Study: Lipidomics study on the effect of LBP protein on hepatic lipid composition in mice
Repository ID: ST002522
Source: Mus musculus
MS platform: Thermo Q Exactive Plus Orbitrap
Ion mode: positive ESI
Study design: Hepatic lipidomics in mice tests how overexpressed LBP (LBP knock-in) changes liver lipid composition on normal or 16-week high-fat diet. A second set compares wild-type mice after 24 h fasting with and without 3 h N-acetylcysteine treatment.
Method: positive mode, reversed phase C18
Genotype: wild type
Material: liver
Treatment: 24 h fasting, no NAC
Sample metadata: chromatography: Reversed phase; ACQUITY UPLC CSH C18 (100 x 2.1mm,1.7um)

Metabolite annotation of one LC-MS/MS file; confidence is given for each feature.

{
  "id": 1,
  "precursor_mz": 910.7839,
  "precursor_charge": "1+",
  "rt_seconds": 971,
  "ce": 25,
  "peak_list": [[79.055, 11, "C6H7+"], [81.070, 39, "C6H9+"], [83.086, 15, "C6H11+"], [93.070, 20, "C7H9+"], [95.086, 40, "C7H11+"], [97.101, 11, "C7H13+"], [107.086, 15, "C8H11+"], [109.101, 25, "C8H13+"], [121.101, 22, "C9H13+"], [123.117, 15, "C9H15+"], [133.101, 12, "C10H13+"], [135.117, 16, "C10H15+"], [149.132, 12, "C11H17+"], [161.132, 12, "C12H17+"], [163.148, 17, "C12H19+"], [243.210, 12, "C18H27+"], [261.221, 10, "C18H29O+"], [263.236, 13], [337.273, 17, "C21H37O3+"], [561.486, 25, "C36H65O4+"], [587.502, 10, "C38H67O4+"], [597.488, 34, "C39H65O4+"], [599.503, 32, "C39H67O4+"], [601.518, 22, "C39H69O4+"], [611.502, 20, "C40H67O4+"], [613.518, 100, "C40H69O4+"], [615.534, 59, "C40H71O4+"], [651.534, 14, "C43H71O4+"]]
}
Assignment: triacylglycerol; TG 55:6; C58H100O6; [M+NH4]+.

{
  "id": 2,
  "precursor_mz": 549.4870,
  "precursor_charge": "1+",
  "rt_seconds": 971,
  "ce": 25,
  "peak_list": [[79.055, 2, "C6H7+"], [81.070, 15, "C6H9+"], [83.086, 11, "C6H11+"], [85.102, 8, "C6H13+"], [93.070, 2, "C7H9+"], [95.086, 19, "C7H11+"], [97.101, 9, "C7H13+"], [107.086, 2, "C8H11+"], [109.101, 12, "C8H13+"], [111.081, 1, "C7H11O+"], [111.117, 4, "C8H15+"], [121.101, 8, "C9H13+"], [123.117, 7, "C9H15+"], [125.132, 1, "C9H17+"], [135.117, 7, "C10H15+"], [137.132, 4, "C10H17+"], [149.132, 3, "C11H17+"], [151.148, 2, "C11H19+"], [153.127, 1, "C10H17O+"], [163.148, 1, "C12H19+"], [211.205, 4, "C14H27O+"], [219.211, 2, "C16H27+"], [237.221, 6, "C16H29O+"], [239.237, 5, "C16H31O+"], [247.242, 1, "C18H31+"], [265.252, 3, "C18H33O+"], [549.486, 100, "precursor"]]
}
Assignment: The ion is C35H65O4+. Class: Glycerolipids.

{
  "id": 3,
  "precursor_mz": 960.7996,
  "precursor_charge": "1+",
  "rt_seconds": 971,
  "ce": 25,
  "peak_list": [[79.055, 9, "C6H7+"], [81.070, 24, "C6H9+"], [83.086, 10, "C6H11+"], [91.055, 10, "C7H7+"], [93.070, 13, "C7H9+"], [95.086, 24, "C7H11+"], [97.101, 8, "C7H13+"], [105.070, 6, "C8H9+"], [107.086, 8, "C8H11+"], [109.101, 15, "C8H13+"], [119.086, 9, "C9H11+"], [121.101, 13, "C9H13+"], [123.117, 8, "C9H15+"], [131.085, 8, "C10H11+"], [133.101, 9, "C10H13+"], [135.117, 11, "C10H15+"], [145.101, 6, "C11H13+"], [149.132, 6, "C11H17+"], [161.132, 7, "C12H17+"], [263.236, 6, "C18H31O+"], [279.269, 7, "C19H35O+"], [293.226, 7, "C22H29+"], [311.236, 8, "C22H31O+"], [353.304, 8, "C22H41O3+"], [615.534, 100, "C40H71O4+"], [639.534, 9, "C42H71O4+"], [647.503, 23, "C43H67O4+"], [663.534, 21, "C44H71O4+"]]
}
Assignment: triacylglycerol; TG 59:9; C62H102O6; [M+NH4]+.

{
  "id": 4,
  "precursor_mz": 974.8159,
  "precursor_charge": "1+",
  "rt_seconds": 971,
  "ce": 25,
  "peak_list": [[79.055, 16, "C6H7+"], [81.070, 44, "C6H9+"], [83.086, 14, "C6H11+"], [91.055, 18, "C7H7+"], [93.070, 24, "C7H9+"], [95.086, 43, "C7H11+"], [105.070, 13, "C8H9+"], [107.086, 18, "C8H11+"], [109.101, 23, "C8H13+"], [117.070, 13, "C9H9+"], [119.086, 16, "C9H11+"], [121.101, 26, "C9H13+"], [123.117, 15, "C9H15+"], [131.085, 15, "C10H11+"], [133.101, 17, "C10H13+"], [135.117, 20, "C10H15+"], [145.101, 12, "C11H13+"], [149.132, 12, "C11H17+"], [159.117, 13, "C12H15+"], [161.132, 13, "C12H17+"], [337.274, 20, "C21H37O3+"], [339.287, 17], [599.502, 18, "C39H67O4+"], [601.518, 100, "C39H69O4+"], [627.535, 26, "C41H71O4+"], [651.534, 21, "C43H71O4+"], [675.534, 52, "C45H71O4+"], [677.550, 56, "C45H73O4+"]]
}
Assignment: Lipid: TG 60:9 (C63H104O6, [M+NH4]+). Only the total of carbons and double bonds is known.

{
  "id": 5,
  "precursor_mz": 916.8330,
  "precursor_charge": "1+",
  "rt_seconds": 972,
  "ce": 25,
  "peak_list": [[88.112, 100], [575.504, 5, "C37H67O4+"], [601.518, 11, "C39H69O4+"], [603.535, 5, "C39H71O4+"]]
}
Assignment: The ion is C58H110NO6+. Class: Glycerolipids.

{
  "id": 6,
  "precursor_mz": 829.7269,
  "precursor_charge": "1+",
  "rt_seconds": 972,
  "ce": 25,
  "peak_list": [[81.070, 21, "C6H9+"], [83.086, 12, "C6H11+"], [85.102, 8, "C6H13+"], [95.086, 24, "C7H11+"], [97.101, 10, "C7H13+"], [109.101, 18, "C8H13+"], [111.117, 5, "C8H15+"], [121.101, 8, "C9H13+"], [123.117, 11, "C9H15+"], [135.117, 8, "C10H15+"], [137.132, 7, "C10H17+"], [149.132, 5, "C11H17+"], [239.236, 5], [263.236, 7, "C18H31O+"], [285.242, 7, "C17H33O3+"], [313.273, 21, "C19H37O3+"], [481.440, 4, "C34H57O+"], [499.450, 22, "C34H59O2+"], [517.461, 19, "C34H61O3+"], [527.482, 9, "C36H63O2+"], [545.492, 8, "C36H65O3+"], [547.472, 7, "C35H63O4+"], [549.487, 21, "C35H65O4+"], [573.487, 58, "C37H65O4+"], [575.503, 15, "C37H67O4+"], [601.518, 21, "C39H69O4+"], [811.717, 12, "C53H95O5+ loss of H2O"], [829.727, 100, "precursor"]]
}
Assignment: Likely formula C53H96O6 ([M+H]+, ion C53H97O6+). Class: Glycerolipids.

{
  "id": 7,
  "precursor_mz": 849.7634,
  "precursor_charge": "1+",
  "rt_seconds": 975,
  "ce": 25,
  "peak_list": [[81.070, 29, "C6H9+"], [82.074, 9], [83.086, 16, "C6H11+"], [85.102, 8, "C6H13+"], [95.086, 28, "C7H11+"], [96.089, 10], [97.101, 10, "C7H13+"], [109.101, 18, "C8H13+"], [110.105, 7], [121.101, 10, "C9H13+"], [123.117, 12, "C9H15+"], [124.120, 7], [135.117, 10, "C10H15+"], [239.237, 6, "C16H31O+"], [548.475, 16], [549.479, 31], [550.486, 46, "C34H64NO4+"], [551.494, 57], [552.497, 43, "C34H66NO4+"], [574.489, 39], [575.494, 82, "C36H65NO4+•"], [576.499, 100, "C36H66NO4+"], [577.509, 60, "C36H67NO4+•"], [578.514, 61, "C36H68NO4+"], [579.525, 24], [580.527, 23], [603.525, 9], [604.529, 9, "C38H70NO4+"]]
}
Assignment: Ion formula probably C52H101N2O6+. Another ion of the same compound would help confirm this.

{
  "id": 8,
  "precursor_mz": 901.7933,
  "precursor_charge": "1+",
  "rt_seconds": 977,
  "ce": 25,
  "peak_list": [[79.055, 5, "C6H7+"], [81.070, 29, "C6H9+"], [82.074, 8], [83.086, 11, "C6H11+"], [93.070, 6, "C7H9+"], [95.086, 24, "C7H11+"], [96.089, 9], [97.102, 7, "C7H13+"], [107.086, 7, "C8H11+"], [109.101, 17, "C8H13+"], [110.105, 7], [121.101, 9, "C9H13+"], [122.104, 5], [123.117, 10, "C9H15+"], [124.120, 6], [135.117, 10, "C10H15+"], [149.132, 6, "C11H17+"], [163.148, 5, "C12H19+"], [263.236, 9], [264.240, 9], [265.247, 7], [266.256, 6], [301.231, 5], [600.507, 29], [601.510, 68, "C38H67NO4+•"], [602.518, 98, "C38H68NO4+"], [603.525, 100, "C38H69NO4+•"], [604.528, 81]]
}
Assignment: The ion is C56H105N2O6+. Another ion of the same compound would help confirm this.

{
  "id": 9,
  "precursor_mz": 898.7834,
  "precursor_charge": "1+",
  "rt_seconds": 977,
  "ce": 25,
  "peak_list": [[81.070, 16, "C6H9+"], [83.086, 6, "C6H11+"], [93.070, 5, "C7H9+"], [95.086, 17, "C7H11+"], [97.101, 5, "C7H13+"], [109.101, 10, "C8H13+"], [121.101, 8, "C9H13+"], [123.117, 6, "C9H15+"], [135.117, 6, "C10H15+"], [149.132, 4, "C11H17+"], [263.236, 9, "C18H31O+"], [265.252, 6, "C18H33O+"], [599.503, 56, "C39H67O4+"], [601.518, 100, "C39H69O4+"], [603.534, 4, "C39H71O4+"]]
}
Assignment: Lipid: TG 54:5 (C57H100O6, [M+NH4]+).

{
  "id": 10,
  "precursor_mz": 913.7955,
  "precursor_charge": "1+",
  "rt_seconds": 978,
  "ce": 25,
  "peak_list": [[81.070, 63, "C6H9+"], [82.074, 23], [83.086, 34, "C6H11+"], [93.070, 24, "C7H9+"], [95.086, 79, "C7H11+"], [96.089, 25], [97.101, 30, "C7H13+"], [107.086, 24, "C8H11+"], [109.101, 46, "C8H13+"], [119.086, 22, "C9H11+"], [121.101, 35, "C9H13+"], [123.117, 26, "C9H15+"], [133.101, 24, "C10H13+"], [135.117, 26, "C10H15+"], [339.286, 35], [578.518, 30], [579.521, 52], [580.526, 23], [590.521, 50], [591.525, 100, "C37H69NO4+•"], [592.530, 66, "C37H70NO4+"], [601.513, 22, "C34H69N2O6+"], [602.516, 23, "C38H68NO4+"], [613.506, 25, "C39H67NO4+•"], [614.517, 45, "C39H68NO4+"], [615.520, 30], [616.525, 33], [639.521, 25, "C41H69NO4+•"]]
}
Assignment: The ion is C57H105N2O6+. Another ion of the same compound would help confirm this.

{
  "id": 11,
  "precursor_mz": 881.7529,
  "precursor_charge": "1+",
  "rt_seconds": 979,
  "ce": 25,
  "peak_list": [[81.070, 14, "C6H9+"], [83.086, 8, "C6H11+"], [93.070, 5, "C7H9+"], [95.086, 17, "C7H11+"], [97.101, 7, "C7H13+"], [107.086, 5, "C8H11+"], [109.101, 11, "C8H13+"], [121.101, 10, "C9H13+"], [123.117, 6, "C9H15+"], [133.101, 4, "C10H13+"], [135.117, 9, "C10H15+"], [149.132, 6, "C11H17+"], [161.132, 4, "C12H17+"], [163.148, 5, "C12H19+"], [261.221, 12, "C18H29O+"], [265.251, 5], [289.252, 8], [337.273, 4, "C21H37O3+"], [339.289, 14, "C21H39O3+"], [525.466, 11, "C36H61O2+"], [543.477, 12, "C36H63O3+"], [575.503, 5, "C37H67O4+"], [599.502, 47, "C39H67O4+"], [601.518, 13, "C39H69O4+"], [603.534, 7, "C39H71O4+"], [625.518, 11, "C41H69O4+"], [863.747, 8, "C57H99O5+ loss of H2O"], [881.757, 100, "precursor"]]
}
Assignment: Likely formula C57H100O6 ([M+H]+, ion C57H101O6+). Class: Glycerolipids.

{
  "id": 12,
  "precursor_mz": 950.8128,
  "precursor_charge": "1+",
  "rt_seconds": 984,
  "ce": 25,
  "peak_list": [[79.055, 11, "C6H7+"], [81.070, 37, "C6H9+"], [83.086, 16, "C6H11+"], [91.054, 12, "C7H7+"], [93.070, 16, "C7H9+"], [95.086, 36, "C7H11+"], [97.101, 11, "C7H13+"], [105.070, 11, "C8H9+"], [107.086, 13, "C8H11+"], [109.101, 23, "C8H13+"], [119.085, 13, "C9H11+"], [121.101, 20, "C9H13+"], [123.117, 12, "C9H15+"], [131.085, 9, "C10H11+"], [133.101, 13, "C10H13+"], [135.117, 16, "C10H15+"], [147.116, 8, "C11H15+"], [149.132, 9, "C11H17+"], [203.179, 14, "C15H23+"], [263.236, 8], [265.252, 12], [297.257, 11, "C22H33+"], [315.267, 21], [337.272, 10], [339.288, 14], [601.518, 100, "C39H69O4+"], [651.533, 65], [653.549, 63, "C43H73O4+"]]
}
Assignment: triacylglycerol; TG 58:7; C61H104O6; [M+NH4]+.

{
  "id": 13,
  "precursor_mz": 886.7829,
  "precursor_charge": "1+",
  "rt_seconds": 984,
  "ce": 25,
  "peak_list": [[81.070, 19, "C6H9+"], [83.086, 10, "C6H11+"], [93.070, 5, "C7H9+"], [95.086, 21, "C7H11+"], [97.101, 9, "C7H13+"], [109.101, 12, "C8H13+"], [121.101, 10, "C9H13+"], [123.117, 9, "C9H15+"], [135.116, 10, "C10H15+"], [137.132, 4, "C10H17+"], [149.132, 6, "C11H17+"], [251.236, 6], [263.236, 9], [265.251, 7], [587.502, 74, "C38H67O4+"], [589.518, 100, "C38H69O4+"], [599.502, 17], [601.517, 73, "C39H69O4+"], [603.532, 4]]
}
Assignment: Lipid: TG 53:4 (C56H100O6, [M+NH4]+).

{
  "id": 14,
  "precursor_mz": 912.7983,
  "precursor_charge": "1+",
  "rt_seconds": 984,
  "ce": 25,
  "peak_list": [[81.070, 14, "C6H9+"], [83.086, 5, "C6H11+"], [95.086, 15, "C7H11+"], [97.101, 5, "C7H13+"], [109.101, 9, "C8H13+"], [121.101, 6, "C9H13+"], [123.117, 7, "C9H15+"], [135.116, 5, "C10H15+"], [263.236, 8], [279.267, 4, "C19H35O+"], [599.502, 48, "C39H67O4+"], [601.518, 11, "C39H69O4+"], [613.517, 12, "C40H69O4+"], [615.533, 100]]
}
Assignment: [M+NH4]+ of TG 55:5, C58H102O6 (rule-based lipid annotation).

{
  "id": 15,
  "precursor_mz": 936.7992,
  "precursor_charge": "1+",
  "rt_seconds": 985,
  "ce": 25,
  "peak_list": [[79.055, 16, "C6H7+"], [81.070, 57, "C6H9+"], [83.086, 29, "C6H11+"], [91.054, 22, "C7H7+"], [93.070, 25, "C7H9+"], [95.086, 64, "C7H11+"], [97.101, 25, "C7H13+"], [105.070, 17, "C8H9+"], [107.085, 20, "C8H11+"], [109.101, 39, "C8H13+"], [119.085, 24, "C9H11+"], [121.101, 34, "C9H13+"], [123.117, 22, "C9H15+"], [131.085, 21, "C10H11+"], [133.101, 23, "C10H13+"], [135.116, 27, "C10H15+"], [203.179, 27, "C15H23+"], [337.272, 19], [339.288, 17, "C21H39O3+"], [589.518, 75, "C38H69O4+"], [591.533, 100, "C38H71O4+"], [603.532, 27], [615.533, 91, "C40H71O4+"], [617.549, 23, "C40H73O4+"], [623.503, 20, "C41H67O4+"], [637.518, 44, "C42H69O4+"], [639.533, 35, "C42H71O4+"], [649.518, 39, "C43H69O4+"]]
}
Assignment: Level 3: TG 57:7 | C60H102O6 | [M+NH4]+.

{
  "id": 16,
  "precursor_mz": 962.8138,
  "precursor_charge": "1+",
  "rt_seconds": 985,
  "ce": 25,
  "peak_list": [[79.055, 19, "C6H7+"], [81.070, 56, "C6H9+"], [83.086, 23, "C6H11+"], [91.055, 21, "C7H7+"], [93.070, 24, "C7H9+"], [95.086, 56, "C7H11+"], [97.101, 17, "C7H13+"], [105.070, 17, "C8H9+"], [107.086, 19, "C8H11+"], [109.101, 33, "C8H13+"], [119.085, 20, "C9H11+"], [121.101, 27, "C9H13+"], [123.117, 19, "C9H15+"], [131.085, 18, "C10H11+"], [133.101, 21, "C10H13+"], [135.116, 22, "C10H15+"], [147.116, 14, "C11H15+"], [159.116, 14, "C12H15+"], [161.132, 14], [313.250, 15], [337.273, 17], [589.518, 37, "C38H69O4+"], [615.533, 100, "C40H71O4+"], [617.550, 20, "C40H73O4+"], [641.549, 20, "C42H73O4+"], [649.517, 48, "C43H69O4+"], [665.549, 54, "C44H73O4+"], [675.534, 14, "C45H71O4+"]]
}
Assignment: triacylglycerol; TG 59:8; C62H104O6; [M+NH4]+.

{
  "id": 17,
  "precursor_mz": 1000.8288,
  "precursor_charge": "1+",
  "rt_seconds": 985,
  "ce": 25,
  "peak_list": [[79.055, 23, "C6H7+"], [81.070, 46, "C6H9+"], [83.086, 21, "C6H11+"], [91.055, 33, "C7H7+"], [93.070, 31, "C7H9+"], [95.086, 53, "C7H11+"], [97.101, 15, "C7H13+"], [105.070, 29, "C8H9+"], [107.086, 23, "C8H11+"], [109.101, 27, "C8H13+"], [117.070, 19, "C9H9+"], [119.086, 28, "C9H11+"], [121.101, 34, "C9H13+"], [131.085, 28, "C10H11+"], [133.101, 27, "C10H13+"], [135.117, 24, "C10H15+"], [145.101, 21, "C11H13+"], [147.117, 16, "C11H15+"], [159.117, 15, "C12H15+"], [171.117, 15, "C13H15+"], [203.179, 19, "C15H23+"], [339.289, 17, "C21H39O3+"], [623.503, 16, "C41H67O4+"], [651.534, 37, "C43H71O4+"], [653.549, 100, "C43H73O4+"], [655.565, 92, "C43H75O4+"], [701.549, 26, "C47H73O4+"], [727.564, 15, "C49H75O4+"]]
}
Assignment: Ion formula probably C65H110NO6+.

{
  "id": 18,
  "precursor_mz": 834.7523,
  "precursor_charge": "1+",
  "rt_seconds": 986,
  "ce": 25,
  "peak_list": [[81.070, 15, "C6H9+"], [83.086, 8, "C6H11+"], [85.102, 6, "C6H13+"], [95.086, 20, "C7H11+"], [97.101, 6, "C7H13+"], [109.101, 12, "C8H13+"], [121.101, 4, "C9H13+"], [123.117, 9, "C9H15+"], [137.132, 4, "C10H17+"], [184.073, 9], [225.221, 8], [239.236, 7], [263.237, 8, "C18H31O+"], [313.272, 5], [535.470, 9], [537.487, 81, "C34H65O4+"], [547.470, 7], [551.502, 4], [561.486, 100, "C36H65O4+"], [563.500, 6], [575.502, 83, "C37H67O4+"], [577.518, 7, "C37H69O4+"], [589.519, 5, "C38H69O4+"]]
}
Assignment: triacylglycerol; TG 49:2; C52H96O6; [M+NH4]+.

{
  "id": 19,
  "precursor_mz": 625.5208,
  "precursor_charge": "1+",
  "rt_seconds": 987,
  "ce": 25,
  "peak_list": [[79.055, 10, "C6H7+"], [81.070, 20, "C6H9+"], [83.086, 11, "C6H11+"], [85.102, 5, "C6H13+"], [91.055, 13, "C7H7+"], [93.070, 12, "C7H9+"], [95.086, 24, "C7H11+"], [97.101, 8, "C7H13+"], [105.070, 10, "C8H9+"], [107.086, 8, "C8H11+"], [109.101, 13, "C8H13+"], [117.070, 5, "C9H9+"], [119.086, 11, "C9H11+"], [121.101, 12, "C9H13+"], [123.117, 6, "C9H15+"], [131.085, 8, "C10H11+"], [133.101, 9, "C10H13+"], [135.117, 9, "C10H15+"], [145.101, 5, "C11H13+"], [147.117, 4, "C11H15+"], [149.132, 5, "C11H17+"], [159.117, 4, "C12H15+"], [201.164, 4, "C15H21+"], [203.179, 8, "C15H23+"], [265.252, 6, "C18H33O+"], [269.226, 5], [339.289, 45, "C21H39O3+"], [625.518, 100, "precursor"]]
}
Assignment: Likely formula C41H70O5 ([M+H-H2O]+, ion C41H69O4+). Class: Glycerolipids.

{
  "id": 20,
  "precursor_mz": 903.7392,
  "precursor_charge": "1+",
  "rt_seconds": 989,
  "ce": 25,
  "peak_list": [[81.070, 2, "C6H9+"], [83.086, 1, "C6H11+"], [95.086, 2, "C7H11+"], [97.102, 1, "C7H13+"], [109.101, 1, "C8H13+"], [121.101, 1, "C9H13+"], [203.179, 1, "C15H23+"], [225.923, 1], [265.252, 1, "C16H34NaO+"], [313.273, 1], [327.228, 1], [339.289, 1, "C21H39O3+"], [577.518, 4], [579.526, 1], [580.529, 2], [581.531, 2], [582.533, 1], [599.500, 6, "C37H68NaO4+"], [601.518, 2], [602.516, 1], [603.526, 2], [604.534, 3], [605.536, 1], [621.484, 6, "C39H66NaO4+"], [623.501, 2, "C39H68NaO4+"], [625.518, 2], [647.500, 7, "C41H68NaO4+"], [903.739, 100, "precursor"]]
}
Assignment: Likely formula C57H100O6 ([M+Na]+, ion C57H100NaO6+). Class: Glycerolipids.

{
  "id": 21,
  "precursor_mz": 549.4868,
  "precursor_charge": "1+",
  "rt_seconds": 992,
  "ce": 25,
  "peak_list": [[79.055, 1, "C6H7+"], [81.070, 15, "C6H9+"], [83.086, 12, "C6H11+"], [85.065, 1, "C5H9O+"], [85.102, 8, "C6H13+"], [93.070, 3, "C7H9+"], [95.086, 19, "C7H11+"], [97.101, 9, "C7H13+"], [107.086, 2, "C8H11+"], [109.101, 11, "C8H13+"], [111.117, 5, "C8H15+"], [121.101, 7, "C9H13+"], [123.117, 7, "C9H15+"], [125.132, 1, "C9H17+"], [135.117, 7, "C10H15+"], [137.132, 5, "C10H17+"], [139.112, 1, "C9H15O+"], [149.132, 3], [151.148, 2, "C11H19+"], [163.148, 1, "C12H19+"], [211.205, 4, "C14H27O+"], [219.210, 2], [237.221, 5, "C16H29O+"], [239.237, 5, "C16H31O+"], [247.241, 1], [265.249, 2], [313.273, 1], [549.486, 100, "precursor"]]
}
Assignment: The ion is C35H65O4+. Class: Glycerolipids.

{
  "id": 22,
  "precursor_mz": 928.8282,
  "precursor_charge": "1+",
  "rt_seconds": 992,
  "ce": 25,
  "peak_list": [[81.070, 45, "C6H9+"], [83.086, 24, "C6H11+"], [93.070, 21, "C7H9+"], [95.086, 52, "C7H11+"], [96.089, 20], [97.101, 15, "C7H13+"], [107.086, 13, "C8H11+"], [109.101, 27, "C8H13+"], [121.101, 25, "C9H13+"], [123.117, 18, "C9H15+"], [135.117, 19, "C10H15+"], [203.179, 17], [204.182, 14], [264.267, 22], [301.230, 34], [580.532, 13, "C36H70NO4+"], [600.504, 19], [601.515, 51], [602.521, 60], [603.524, 69, "C38H69NO4+•"], [605.540, 33, "C38H71NO4+•"], [606.544, 37], [607.544, 24], [627.524, 29, "C40H69NO4+•"], [628.535, 64], [629.542, 84, "C40H71NO4+•"], [630.550, 75], [631.556, 100, "C40H73NO4+•"]]
}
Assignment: The ion is C59H110NO6+.
